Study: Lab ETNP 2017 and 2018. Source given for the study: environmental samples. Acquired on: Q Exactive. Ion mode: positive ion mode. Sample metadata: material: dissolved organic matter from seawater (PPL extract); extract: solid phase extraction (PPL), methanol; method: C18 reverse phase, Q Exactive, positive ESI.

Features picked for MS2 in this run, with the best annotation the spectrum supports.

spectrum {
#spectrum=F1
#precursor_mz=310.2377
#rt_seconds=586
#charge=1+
> 81.0701;303 "C6H9+"
> 85.1014;210 "C6H13+"
> 95.0858;236 "C7H11+"
> 163.1116;330 "C11H15O+"
> 165.1277;295 "C11H17O+"
> 223.1336;232 "C13H19O3+ (C5H13N lost)"
> 247.2060;569 "C17H27O+ (CH5NO2 lost)"
> 275.2005;748 "C18H27O2+ (H2O + NH3 lost)"
> 292.2279;222 "C18H30NO2+ (H2O lost)"
> 293.2110;999 "C18H29O3+ (NH3 lost)"
}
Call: The ion is C18H32NO3+.

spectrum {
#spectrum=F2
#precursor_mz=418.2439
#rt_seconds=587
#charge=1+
> 101.0598;83 "C5H9O2+"
> 111.0442;227 "C6H7O2+"
> 126.1281;42
> 129.0546;180 "C6H9O3+"
> 147.0652;62 "C6H11O4+"
> 183.1020;51 "C10H15O3+"
> 201.1122;669 "C10H17O4+"
> 255.1599;75 "C14H23O4+"
> 273.1702;80 "C14H25O5+"
> 401.2173;999 "C20H33O8+ (NH3 lost)"
}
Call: The ion is C20H36NO8+. Likely class: Carboxylic acids and derivatives.

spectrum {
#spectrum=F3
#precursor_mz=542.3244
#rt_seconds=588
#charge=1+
> 86.0965;228 "C5H12N+"
> 104.1070;820 "C5H14NO+"
> 125.0001;85 "C2H6O4P+"
> 184.0735;999 "C5H15NO4P+"
> 524.3149;74 "C28H47NO6P+ (H2O lost)"
> 542.3249;166 "C28H49NO7P+ precursor"
}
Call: lysophosphatidylcholine; LPC 20:5; C28H48NO7P; [M+H]+.

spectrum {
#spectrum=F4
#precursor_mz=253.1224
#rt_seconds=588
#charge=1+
> 105.0336;68 "C7H5O+"
> 119.0867;22
> 175.0755;823 "C11H11O2+ (C6H6 lost)"
> 178.0788;31
> 193.1020;30
> 207.0806;100 "C15H11O+ (C2H6O lost)"
> 220.0888;35
> 235.1120;999 "C17H15O+ (H2O lost)"
> 253.1223;648 "C17H17O2+ precursor"
}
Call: Ion C17H17O2+, likely [M+H]+ of C17H16O2; structure open.

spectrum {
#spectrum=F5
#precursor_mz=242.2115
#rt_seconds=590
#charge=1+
> 81.0701;597 "C6H9+"
> 83.0857;450 "C6H11+"
> 95.0856;999 "C7H11+"
> 97.1013;595 "C7H13+"
> 109.1013;629 "C8H13+"
> 123.1169;342 "C9H15+"
> 133.1013;295 "C10H13+"
> 189.1640;779 "C14H21+ (2 H2O + NH3 lost)"
> 207.1744;366 "C14H23O+ (H2O + NH3 lost)"
> 242.2117;241 "C14H28NO2+ precursor"
}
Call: The ion is C14H28NO2+.

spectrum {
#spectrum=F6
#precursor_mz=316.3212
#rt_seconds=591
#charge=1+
> 81.0700;12 "C6H9+"
> 85.1014;38 "C6H13+"
> 87.0438;8
> 88.0758;103
> 95.0857;8
> 100.0756;8
> 102.0914;10
> 106.0863;265
> 120.1018;10
> 316.3212;999 "C19H42NO2+ precursor"
}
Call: The ion is C19H42NO2+.

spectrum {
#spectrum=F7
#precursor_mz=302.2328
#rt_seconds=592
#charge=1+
> 81.0700;301 "C6H9+"
> 85.0649;475 "C5H9O+"
> 88.0758;200
> 95.0492;256 "C6H7O+"
> 95.0855;287 "C7H11+"
> 106.0861;133
> 113.0598;999 "C6H9O2+"
> 131.0704;885 "C6H11O3+"
> 284.2950;152
> 285.2068;137 "C16H29O4+ (NH3 lost)"
}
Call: The ion is C16H32NO4+.

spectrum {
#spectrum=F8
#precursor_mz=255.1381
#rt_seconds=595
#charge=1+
> 91.0543;189 "C7H7+"
> 105.0336;999 "C7H5O+"
> 115.0543;171 "C9H7+"
> 159.0806;169 "C11H11O+ (C6H8O lost)"
> 194.1093;167 "C15H14+•"
> 209.1328;374 "C16H17+ (CH2O2 lost)"
> 222.1042;318 "C16H14O+•"
> 227.1433;189 "C16H19O+ (CO lost)"
> 237.1278;250 "C17H17O+ (H2O lost)"
> 255.1381;351 "C17H19O2+ precursor"
}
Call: The ion is C17H19O2+.

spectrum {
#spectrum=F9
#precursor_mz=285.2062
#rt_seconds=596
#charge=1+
> 81.0702;474 "C6H9+"
> 85.0650;935 "C5H9O+"
> 95.0493;374 "C6H7O+"
> 95.0857;485 "C7H11+"
> 113.0597;999 "C6H9O2+"
> 131.0704;858 "C6H11O3+"
> 137.1325;143 "C10H17+"
> 225.1265;79
> 240.2319;203
> 267.1734;85
}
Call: The ion is C16H29O4+.

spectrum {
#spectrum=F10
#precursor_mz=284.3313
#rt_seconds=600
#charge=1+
> 102.1277;29 "C6H16N+"
> 105.0335;28
> 149.0598;180
> 152.0569;10
> 186.2218;487 "C12H28N+ (C7H14 lost)"
> 226.1600;16
> 284.3313;999 "C19H42N+ precursor"
}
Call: The ion is C19H42N+. Likely class: Organonitrogen compounds.

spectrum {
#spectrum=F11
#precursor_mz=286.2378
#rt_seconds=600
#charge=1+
> 81.0702;61 "C6H9+"
> 95.0854;133 "C7H11+"
> 109.1013;135 "C8H13+"
> 121.1011;105 "C9H13+"
> 135.1168;111 "C10H15+"
> 152.1436;69 "C10H18N+"
> 191.1791;114 "C14H23+ (C2H9NO3 lost)"
> 208.2062;159 "C14H26N+ (C2H6O3 lost)"
> 209.1905;77 "C14H25O+ (C2H7NO2 lost)"
> 254.2116;999 "C15H28NO2+ (CH4O lost)"
}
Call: Ion C16H32NO3+, likely [M+H]+ of C16H31NO3; structure open.

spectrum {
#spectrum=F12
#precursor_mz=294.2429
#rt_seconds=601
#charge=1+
> 85.1013;237 "C6H13+"
> 89.0598;999
> 95.0857;96 "C7H11+"
> 99.0806;164 "C6H11O+"
> 133.0860;244
> 151.0966;613
> 161.1324;90 "C12H17+"
> 179.1433;144 "C12H19O+"
> 196.1696;94 "C12H22NO+ (C6H10O lost)"
> 277.2410;218 "C18H31NO+•"
}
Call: The ion is C18H32NO2+.

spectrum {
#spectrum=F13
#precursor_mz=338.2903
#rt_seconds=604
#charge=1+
> 85.1014;219 "C6H13+"
> 89.0598;999
> 91.0544;101 "C7H7+"
> 107.0706;71 "C4H11O3+"
> 133.0860;324
> 177.1125;117
> 195.1227;391 "C8H19O5+"
> 215.2018;62
> 302.2848;98
> 321.2641;454 "C17H37O5+ (NH3 lost)"
}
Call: Ion C17H40NO5+, likely [M+NH4]+ of C17H36O5; structure open. Likely class: Organooxygen compounds.
Ranked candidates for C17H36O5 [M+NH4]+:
- 2-[2-[2-(2-nonoxyethoxy)ethoxy]ethoxy]ethanol, CCCCCCCCCOCCOCCOCCOCCO, p=41%
- 2-[2-[2-[2-(7-methyloctoxy)ethoxy]ethoxy]ethoxy]ethanol, CC(C)CCCCCCOCCOCCOCCOCCO, p=3%
- other, p=56%

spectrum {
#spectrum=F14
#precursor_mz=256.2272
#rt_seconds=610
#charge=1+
> 81.0701;700 "C6H9+"
> 83.0857;491 "C6H11+"
> 95.0856;999 "C7H11+"
> 97.1012;721 "C7H13+"
> 109.1012;501 "C8H13+"
> 111.1169;299 "C8H15+"
> 121.1012;413 "C9H13+"
> 147.1169;289
> 203.1796;572 "C15H23+ (2 H2O + NH3 lost)"
> 221.1901;368 "C15H25O+ (H2O + NH3 lost)"
}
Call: The ion is C15H30NO2+.

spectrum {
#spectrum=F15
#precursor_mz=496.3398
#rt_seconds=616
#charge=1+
> 86.0965;188 "C5H12N+"
> 104.1070;844 "C5H14NO+"
> 124.9999;72 "C2H6O4P+"
> 184.0734;999 "C5H15NO4P+"
> 313.2737;27
> 478.3291;95 "C24H49NO6P+ (H2O lost)"
> 496.3405;200 "C24H51NO7P+ precursor"
}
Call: Level 3: LPC 16:0 | C24H50NO7P | [M+H]+.

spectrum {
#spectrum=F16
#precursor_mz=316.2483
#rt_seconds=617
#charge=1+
> 81.0701;52 "C6H9+"
> 85.1013;70 "C6H13+"
> 88.0394;109 "C3H6NO2+"
> 88.0757;57
> 95.0856;96 "C7H11+"
> 106.0499;999 "C3H8NO3+"
> 106.0863;124
> 109.1012;34 "C8H13+"
> 113.0598;36
> 123.0808;27
}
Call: C17H33NO4, [M+H]+: CCCCCCCCCCCCCC(=O)NC(CO)C(=O)O or an isomer (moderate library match). Chain, branch and double-bond positions are not determined.

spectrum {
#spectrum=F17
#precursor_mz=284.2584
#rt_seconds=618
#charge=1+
> 81.0701;999 "C6H9+"
> 83.0857;731 "C6H11+"
> 95.0855;890 "C7H11+"
> 97.1011;611 "C7H13+"
> 109.1013;641 "C8H13+"
> 123.1168;622 "C9H15+"
> 141.1275;997 "C9H17O+"
> 231.2108;696 "C17H27+ (2 H2O + NH3 lost)"
> 243.1365;489
> 249.2215;503 "C17H29O+ (H2O + NH3 lost)"
}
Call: The ion is C17H34NO2+.

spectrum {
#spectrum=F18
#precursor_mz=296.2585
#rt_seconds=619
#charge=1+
> 81.0692;546 "C6H9+"
> 95.0856;435 "C7H11+"
> 109.1012;299 "C8H13+"
> 121.1012;408 "C9H13+"
> 135.1168;349 "C10H15+"
> 141.1274;545 "C9H17O+"
> 153.1274;551 "C10H17O+"
> 261.2214;320 "C18H29O+ (H2O + NH3 lost)"
> 279.2320;999 "C18H31O2+ (NH3 lost)"
> 296.2589;309 "C18H34NO2+ precursor"
}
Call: The ion is C18H34NO2+.

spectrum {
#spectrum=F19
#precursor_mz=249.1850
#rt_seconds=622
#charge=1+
> 84.9598;32
> 95.0855;36 "C7H11+"
> 133.1013;27 "C10H13+"
> 137.0598;81 "C8H9O2+"
> 143.9972;38
> 147.1162;26 "C11H15+"
> 190.0967;28
> 193.1225;563 "C12H17O2+ (C4H8 lost)"
> 203.1803;27 "C15H23+ (CH2O2 lost)"
> 249.1852;999 "C16H25O2+ precursor"
}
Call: Ion C16H25O2+, likely [M+H]+ of C16H24O2; structure open.
Ranked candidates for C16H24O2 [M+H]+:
- 3',5'-Bis(tert-butyl)-4'-hydroxyacetophenone, CC(=O)c1cc(C(C)(C)C)c(O)c(C(C)(C)C)c1, p=36%
- other, p=64%

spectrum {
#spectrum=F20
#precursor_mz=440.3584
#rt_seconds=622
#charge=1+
> 85.1013;184 "C6H13+"
> 89.0598;999 "C4H9O2+"
> 133.0860;521 "C6H13O3+"
> 177.1122;165 "C8H17O4+"
> 229.2151;74
> 239.1481;31
> 283.1747;187 "C12H27O7+"
> 399.0767;252
> 399.1780;80
> 423.3321;158 "C22H47O7+ (NH3 lost)"
}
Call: Ion C22H50NO7+, likely [M+NH4]+ of C22H46O7; structure open. Likely class: Organooxygen compounds.
Ranked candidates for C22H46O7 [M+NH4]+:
- CCCCCCCCCCOCCOCCOCCOCCOCCOCCO, p=45%
- CC(C)CCCCCCCOCCOCCOCCOCCOCCOCCO, p=6%
- other, p=49%

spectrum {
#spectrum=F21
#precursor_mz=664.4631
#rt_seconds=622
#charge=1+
> 87.0442;228 "C4H7O2+"
> 89.0598;999 "C4H9O2+"
> 121.0648;221 "C8H9O+"
> 133.0860;595 "C6H13O3+"
> 147.0807;120 "C10H11O+"
> 165.0913;106 "C10H13O2+"
> 177.1122;187 "C8H17O4+"
> 233.1902;298 "C16H25O+"
> 277.2162;435 "C18H29O2+"
> 647.4444;130
}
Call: Ion C34H66NO11+, likely [M+NH4]+ of C34H62O11; structure open.
Ranked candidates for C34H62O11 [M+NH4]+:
- Oxtoxynol-10, CC(C)(C)CC(C)(C)c1ccc(OCCOCCOCCOCCOCCOCCOCCOCCOCCOCCO)cc1, p=48%
- CCCCCCCCc1ccc(OCCOCCOCCOCCOCCOCCOCCOCCOCCOCCO)cc1, p=10%
- other, p=42%

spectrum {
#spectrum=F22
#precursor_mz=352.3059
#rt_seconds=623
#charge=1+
> 85.1013;239 "C6H13+"
> 89.0598;999
> 107.0703;80 "C4H11O3+"
> 130.0862;32
> 133.0860;420
> 151.0965;52 "C6H15O4+"
> 177.1121;106
> 195.1227;363 "C8H19O5+"
> 229.2160;47
> 335.2794;426 "C18H39O5+ (NH3 lost)"
}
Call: Ion C18H42NO5+, likely [M+NH4]+ of C18H38O5; structure open. Likely class: Organooxygen compounds.
Ranked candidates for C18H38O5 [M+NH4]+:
- 2-[2-[2-(2-decoxyethoxy)ethoxy]ethoxy]ethanol, CCCCCCCCCCOCCOCCOCCOCCO, p=37%
- 2-[2-[2-[2-(8-methylnonoxy)ethoxy]ethoxy]ethoxy]ethanol, CC(C)CCCCCCCOCCOCCOCCOCCO, p=5%
- other, p=58%

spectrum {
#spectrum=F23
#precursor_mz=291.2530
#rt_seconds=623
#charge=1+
> 85.1013;262 "C6H13+"
> 89.0598;999
> 107.0704;71 "C4H11O3+"
> 130.0865;35
> 133.0860;173
> 151.0966;317 "C6H15O4+"
}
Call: The ion is C16H35O4+. Likely class: Organooxygen compounds.

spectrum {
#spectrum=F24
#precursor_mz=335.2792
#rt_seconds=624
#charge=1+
> 83.0856;39 "C6H11+"
> 85.1013;242
> 89.0598;999
> 107.0703;89 "C4H11O3+"
> 123.0805;43
> 130.0862;37
> 133.0860;334
> 151.0966;47 "C6H15O4+"
> 177.1124;77
> 195.1225;225 "C8H19O5+"
}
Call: Level 3: related to the [M+H]+ ion of Tetraethyleneglycol monobutyl ether, CCCCOCCOCCOCCOCCO, with +C6H12 (+84.0939 Da). (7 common, 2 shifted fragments) So [M+H]+ of C18H38O5. The formula is firmer than the structure. Possibly an in-source product of F22.

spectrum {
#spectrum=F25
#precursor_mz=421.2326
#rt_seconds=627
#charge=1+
> 120.9660;7
> 141.0886;19 "C6H14NaO2+"
> 146.9819;341 "C2H5NaO4P+"
> 188.0076;8
> 203.0444;63 "C6H13NaO4P+"
> 221.0552;115 "C6H15NaO5P+"
> 321.1440;310 "C12H27NaO6P+"
> 421.2329;999 "C18H39NaO7P+ precursor"
}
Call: Ion C18H39NaO7P+, likely [M+Na]+ of C18H39O7P; structure open. Likely class: Organic phosphoric acids and derivatives.
Ranked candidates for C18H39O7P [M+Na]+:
- Tri(butoxyethyl)phosphate, CCCCOCCOP(=O)(OCCOCCCC)OCCOCCCC, p=17%
- other, p=83%

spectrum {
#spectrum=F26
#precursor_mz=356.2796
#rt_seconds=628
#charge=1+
> 89.0598;251
> 93.0700;65 "C7H9+"
> 121.0649;573 "C8H9O+"
> 133.0858;190
> 139.0754;80 "C8H11O2+"
> 165.0911;466 "C10H13O2+"
> 226.2169;143 "C14H28NO+"
> 227.1279;999 "C12H19O4+"
> 315.1910;37
> 320.2560;382
}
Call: The ion is C20H38NO4+. Likely class: Benzene and substituted derivatives.

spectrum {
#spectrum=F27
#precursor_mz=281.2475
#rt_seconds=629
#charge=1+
> 81.0702;829 "C6H9+"
> 83.0856;798 "C6H11+"
> 95.0857;999 "C7H11+"
> 97.1011;673 "C7H13+"
> 98.9842;400
> 109.1011;649 "C8H13+"
> 161.1326;418
> 221.0642;410
> 245.2263;475 "C18H29+ (2 H2O lost)"
> 263.2371;381 "C18H31O+ (H2O lost)"
}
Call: The ion is C18H33O2+. Likely class: Fatty Acyls.

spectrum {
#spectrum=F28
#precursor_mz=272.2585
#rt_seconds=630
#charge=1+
> 81.0700;103 "C6H9+"
> 85.1013;170 "C6H13+"
> 90.0549;65
> 95.0857;200 "C7H11+"
> 97.1014;72 "C7H13+"
> 109.1014;143 "C8H13+"
> 230.2484;114
> 254.2480;308 "C16H32NO+ (H2O lost)"
> 255.2325;662 "C16H31O2+ (NH3 lost)"
> 272.2589;999 "C16H34NO2+ precursor"
}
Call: Tentative: Myristoyl Ethanolamide (C16H33NO2, [M+H]+), CCCCCCCCCCCCCC(=O)NCCO, or a close isomer. Chain isomers are possible. Belongs to Organonitrogen compounds.

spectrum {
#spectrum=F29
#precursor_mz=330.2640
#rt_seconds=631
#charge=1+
> 85.0650;415 "C5H9O+"
> 95.0492;244 "C6H7O+"
> 95.0856;323 "C7H11+"
> 106.0863;160
> 109.1009;240 "C8H13+"
> 113.0597;999 "C6H9O2+"
> 131.0703;657 "C6H11O3+"
> 171.0145;298
> 226.2168;889 "C14H28NO+"
> 312.3258;184
}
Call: The ion is C18H36NO4+.

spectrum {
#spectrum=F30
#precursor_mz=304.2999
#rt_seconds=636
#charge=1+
> 91.0543;398 "C7H7+"
> 212.2373;223 "C14H30N+ (C7H8 lost)"
> 304.3000;999 "C21H38N+ precursor"
}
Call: The ion is C21H38N+. Likely class: Benzene and substituted derivatives.

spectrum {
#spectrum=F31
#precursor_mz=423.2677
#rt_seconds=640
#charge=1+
> 84.0809;88 "C5H10N+"
> 112.1120;408 "C7H14N+"
> 168.1750;183 "C11H22N+"
> 210.1858;127 "C13H24NO+"
> 225.1963;216 "C13H25N2O+"
> 239.2120;999 "C14H27N2O+"
> 265.2641;549 "C17H33N2+"
> 282.2667;92
> 297.2540;92 "C17H33N2O2+"
> 406.2417;203 "C23H36NO3S+ (NH3 lost)"
}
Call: Ion C23H39N2O3S+, likely [M+H]+ of C23H38N2O3S; structure open.
Ranked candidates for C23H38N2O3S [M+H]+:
- CCC1CCN(C(=O)OC(C)(C)C)C(C(=O)Nc2c(C)csc2C)(C(C)(C)C)C1, p=14%
- other, p=86%

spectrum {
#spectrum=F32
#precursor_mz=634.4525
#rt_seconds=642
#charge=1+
> 85.1013;198 "C6H13+ from *CCCCCC"
> 87.0442;171 "C4H7O2+"
> 89.0598;999 "C4H9O2+ from *CCOCCO"
> 121.0648;205 "C8H9O+"
> 133.0860;730 "C6H13O3+ from *CCOCCOCCO"
> 147.0804;114 "C10H11O+"
> 165.0912;138 "C10H13O2+"
> 177.1124;187 "C8H17O4+ from *CCOCCOCCOCCO"
> 247.2059;283 "C17H27O+ from *CCOc1ccc(CCCCCCCCC)cc1"
> 291.2320;389 "C19H31O2+ from *CCOCCOc1ccc(CCCCCCCCC)cc1"
}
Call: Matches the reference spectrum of Nonoxynol-9. Formula C33H60O10, ion [M+NH4]+, structure CCCCCCCCCc1ccc(OCCOCCOCCOCCOCCOCCOCCOCCOCCO)cc1.

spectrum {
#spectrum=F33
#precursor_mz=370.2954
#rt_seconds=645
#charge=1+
> 85.1013;289 "C6H13+"
> 89.0598;353
> 93.0700;96 "C7H9+"
> 121.0648;800 "C8H9O+"
> 133.0860;227
> 139.0754;87 "C8H11O2+"
> 147.0808;41 "C10H11O+"
> 165.0912;627 "C10H13O2+"
> 209.1172;46
> 227.1280;999 "C12H19O4+"
}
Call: Ion C21H40NO4+, likely [M+NH4]+ of C21H36O4; structure open. Likely class: Phenol ethers.
Ranked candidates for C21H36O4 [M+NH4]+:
- CCCCCCC(C)(C)c1ccc(OCCOCCOCCO)cc1, p=29%
- other, p=71%

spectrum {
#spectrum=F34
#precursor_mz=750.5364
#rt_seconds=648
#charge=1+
> 87.0442;999 "C4H7O2+"
> 89.0599;598 "C4H9O2+"
> 121.0649;328 "C8H9O+"
> 131.0703;329 "C6H11O3+"
> 133.0858;395 "C6H13O3+"
> 147.0807;352 "C10H11O+"
> 149.0964;182 "C10H13O+"
> 175.0965;217 "C8H15O4+"
> 233.1907;685 "C16H25O+"
> 277.2167;883 "C18H29O2+"
}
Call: Ion C39H76NO12+, likely [M+NH4]+ of C39H72O12; structure open.

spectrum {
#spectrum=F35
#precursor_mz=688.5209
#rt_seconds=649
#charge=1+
> 85.1014;176 "C6H13+"
> 87.0442;97 "C4H7O2+"
> 89.0598;999 "C4H9O2+"
> 97.1013;46 "C7H13+"
> 111.1169;36 "C8H15+"
> 117.0910;95 "C6H13O2+"
> 130.0865;38
> 133.0860;523 "C6H13O3+"
> 177.1122;168 "C8H17O4+"
> 257.2475;60 "C16H33O2+"
}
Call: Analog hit: Polidocanol | CCCCCCCCCCCCOCCOCCOCCOCCOCCOCCOCCOCCOCCO | [M+NH4]+ | delta +88.0524 | +C4H8O2. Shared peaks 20, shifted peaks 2. Likely C34H70O12, observed as [M+NH4]+. The link is tentative.

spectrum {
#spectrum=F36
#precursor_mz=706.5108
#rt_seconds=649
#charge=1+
> 87.0441;999 "C4H7O2+"
> 89.0598;610
> 121.0649;368 "C8H9O+"
> 131.0703;434 "C6H11O3+"
> 133.0860;405
> 147.0806;369 "C10H11O+"
> 233.1899;799 "C16H25O+"
> 277.2163;870 "C18H29O2+"
> 439.2048;375
> 495.2662;565
}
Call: The ion is C37H72NO11+.

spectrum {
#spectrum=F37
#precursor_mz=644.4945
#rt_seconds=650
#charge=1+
> 85.1013;175 "C6H13+"
> 87.0442;89 "C4H7O2+"
> 89.0598;999 "C4H9O2+"
> 97.1012;48 "C7H13+"
> 117.0911;71 "C6H13O2+"
> 133.0860;531 "C6H13O3+"
> 177.1123;165 "C8H17O4+"
> 257.2477;71 "C16H33O2+"
> 301.2743;40 "C18H37O3+"
> 627.4688;49 "C32H67O11+ (NH3 lost)"
}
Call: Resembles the [M+NH4]+ spectrum of Polidocanol (CCCCCCCCCCCCOCCOCCOCCOCCOCCOCCOCCOCCOCCO, m/z 600.4681); the precursor differs by +C2H4O. 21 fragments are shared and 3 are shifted. So [M+NH4]+ of C32H66O11. The scaffold is a hypothesis.

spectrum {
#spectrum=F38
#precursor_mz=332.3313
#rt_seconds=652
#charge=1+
> 91.0543;433 "C7H7+"
> 119.0856;22 "C9H11+"
> 136.1123;9
> 240.2688;260 "C16H34N+ (C7H8 lost)"
> 332.3315;999 "C23H42N+ precursor"
}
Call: Benzyl-dimethyl-tetradecylammonium, CCCCCCCCCCCCCC[N+](C)(C)Cc1ccccc1 or a close isomer (C23H42N, [M]+).
Ranked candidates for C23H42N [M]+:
- Benzyl-dimethyl-tetradecylammonium, CCCCCCCCCCCCCC[N+](C)(C)Cc1ccccc1, p=99%
- other, p=1%
